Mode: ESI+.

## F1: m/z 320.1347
86.097 (48) = C5H12N+
88.039 (31) = C3H6NO2+
97.065 (31) = C6H9O+
100.039 (23) = C4H6NO2+
111.044 (76) = C6H7O2+
125.060 (100) = C7H9O2+ loss of C6H13NO6
128.107 (26) = C7H14NO+ loss of C6H8O7
152.107 (20) = C9H14NO+ loss of C4H8O7
156.029 (21) = C6H6NO4+ loss of C7H16O4
156.102 (77) = C8H14NO2+ loss of C5H8O6
170.045 (22) = C7H8NO4+ loss of C6H14O4
174.040 (20) = C6H8NO5+ loss of C7H14O3
180.102 (35) = C10H14NO2+ loss of C3H8O6
196.097 (35) = C10H14NO3+ loss of C3H8O5
198.112 (36) = C10H16NO3+ loss of C3H6O5
202.107 (23) = C9H16NO4+ loss of C4H6O4
224.092 (58) = C11H14NO4+ loss of C2H8O4
230.139 (32) = C11H20NO4+ loss of C2H2O4
242.102 (31) = C11H16NO5+ loss of C2H6O3
260.113 (58) = C11H18NO6+ loss of C2H4O2
288.108 (78) = C12H18NO7+ loss of CH4O
320.134 (31) = C13H22NO8+ (precursor)
Annotation: The ion is C13H22NO8+. Likely class: Carboxylic acids and derivatives. Elutes at 6.2 min.

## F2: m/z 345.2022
86.097 (4) = C5H12N+
93.070 (8) = C7H9+
101.060 (3)
103.039 (4) = C4H7O3+
111.044 (3)
111.080 (3)
112.112 (8) = C7H14N+
129.102 (33) = C6H13N2O+
139.075 (3)
157.086 (70) = C8H13O3+ loss of C8H16N2O3
171.113 (75) = C8H15N2O2+ loss of C8H14O4
171.149 (31) = C9H19N2O+ loss of C7H10O5
196.097 (8) = C10H14NO3+ loss of C6H15NO3
197.079 (4)
213.124 (30) = C10H17N2O3+ loss of C6H12O3
229.088 (59)
255.083 (7)
255.136 (34)
267.170 (9) = C14H23N2O3+ loss of C2H6O3
268.154 (12) = C14H22NO4+ loss of C2H7NO2
285.181 (54) = C14H25N2O4+ loss of C2H4O2
327.192 (100) = C16H27N2O5+ loss of H2O
Annotation: Likely formula C16H28N2O6 ([M+H]+, ion C16H29N2O6+). Likely class: Carboxylic acids and derivatives. Elutes at 6.2 min.

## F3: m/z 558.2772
86.097 (63) = C5H12N+
87.986 (1)
130.946 (1)
148.060 (1)
183.077 (11) = C8H11N2O3+
199.108 (1)
201.087 (2)
245.113 (100) = C10H17N2O5+
286.175 (8) = C13H24N3O4+
314.171 (5) = C14H24N3O5+
445.895 (1)
Annotation: Likely formula C24H39N5O10 ([M+H]+, ion C24H40N5O10+). Likely class: Polypeptides. Elutes at 6.2 min.

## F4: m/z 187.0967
87.044 (19) = C4H7O2+ loss of C5H8O2
88.022 (3)
97.029 (30) = C5H5O2+ loss of C4H10O2
101.023 (1)
101.060 (2)
111.044 (1)
115.039 (100) = C5H7O3+ loss of C4H8O
116.952 (1)
127.075 (10) = C7H11O2+ loss of C2H4O2
134.962 (1)
169.086 (1)
187.097 (12) = C9H15O4+ (precursor)
Annotation: Likely formula C9H14O4 ([M+H]+, ion C9H15O4+). Elutes at 6.3 min.

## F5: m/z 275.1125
83.049 (10) = C5H7O+ loss of C7H12O6
86.096 (3)
87.044 (2)
95.049 (4)
97.028 (33) = C5H5O2+ loss of C7H14O5
99.044 (30) = C5H7O2+ loss of C7H12O5
101.060 (6) = C5H9O2+ loss of C7H10O5
111.044 (32) = C6H7O2+ loss of C6H12O5
115.039 (6) = C5H7O3+ loss of C7H12O4
127.039 (12) = C6H7O3+ loss of C6H12O4
129.055 (100) = C6H9O3+ loss of C6H10O4
141.054 (4)
143.070 (90) = C7H11O3+ loss of C5H8O4
145.050 (7) = C6H9O4+ loss of C6H10O3
159.065 (3)
161.081 (4)
165.055 (3)
170.060 (4)
197.081 (15) = C10H13O4+ loss of C2H6O3
227.091 (8) = C11H15O5+ loss of CH4O2
243.086 (5) = C11H15O6+ loss of CH4O
257.101 (4)
Annotation: The ion is C12H19O7+. Elutes at 6.4 min.

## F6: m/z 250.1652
83.049 (12) = C5H7O+ loss of C6H17NO4
84.046 (1)
87.044 (2)
101.060 (11) = C5H9O2+ loss of C6H15NO3
111.044 (27) = C6H7O2+ loss of C5H17NO3
115.039 (6) = C5H7O3+ loss of C6H17NO2
119.073 (2)
129.055 (100) = C6H9O3+ loss of C5H15NO2
136.076 (3)
141.091 (33) = C8H13O2+ loss of C3H11NO3
143.070 (27)
150.057 (2)
183.102 (23) = C10H15O3+ loss of CH9NO2
188.107 (3)
190.123 (16)
201.112 (60) = C10H17O4+ loss of CH7NO
204.114 (3)
207.195 (1)
212.924 (2)
214.086 (2)
215.092 (3)
Annotation: Likely formula C11H20O5 ([M+NH4]+, ion C11H24NO5+). Elutes at 6.4 min.

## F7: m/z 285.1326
81.034 (7) = C5H5O+
83.049 (59) = C5H7O+
85.029 (46) = C4H5O2+
87.044 (16) = C4H7O2+ loss of C10H14O4
91.039 (2)
91.054 (3)
93.070 (25) = C7H9+ loss of C7H12O6
99.044 (11) = C5H7O2+ loss of C9H14O4
101.060 (3)
103.039 (16) = C4H7O3+ loss of C10H14O3
105.070 (13) = C8H9+ loss of C6H12O6
111.044 (56) = C6H7O2+ loss of C8H14O4
114.055 (12)
121.065 (89) = C8H9O+ loss of C6H12O5
129.055 (100) = C6H9O3+ loss of C8H12O3
143.070 (2)
147.065 (47) = C6H11O4+ loss of C8H10O2
154.050 (2)
165.076 (23) = C6H13O5+ loss of C8H8O
183.063 (22)
225.095 (13)
267.112 (3)
Annotation: Likely formula C14H20O6 ([M+H]+, ion C14H21O6+). Elutes at 6.4 min.

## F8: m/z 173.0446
83.049 (5) = C5H7O+ loss of C2H2O4
85.029 (20) = C4H5O2+ loss of C3H4O3
85.065 (2)
95.013 (36) = C5H3O2+ loss of C2H6O3
95.049 (2)
97.028 (5) = C5H5O2+ loss of C2H4O3
99.044 (28) = C5H7O2+ loss of C2H2O3
111.044 (8) = C6H7O2+ loss of CH2O3
113.023 (14) = C5H5O3+ loss of C2H4O2
113.060 (3)
122.019 (2)
123.008 (91)
123.044 (3)
127.039 (60) = C6H7O3+ loss of CH2O2
127.075 (2)
141.018 (65) = C6H5O4+ loss of CH4O
149.940 (2)
150.015 (3)
155.034 (100) = C7H7O4+ loss of H2O
173.045 (34) = C7H9O5+ (precursor)
Annotation: The ion is C7H9O5+. Elutes at 6.4 min.

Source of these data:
Sample origin: Serratia plymuthica
Mass spectrometer: Q-Exactive
Preparation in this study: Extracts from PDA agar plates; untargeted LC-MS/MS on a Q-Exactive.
Treatment: monoculture
Medium: PDA agar
Dataset: Fusarium - Serratia Interaction
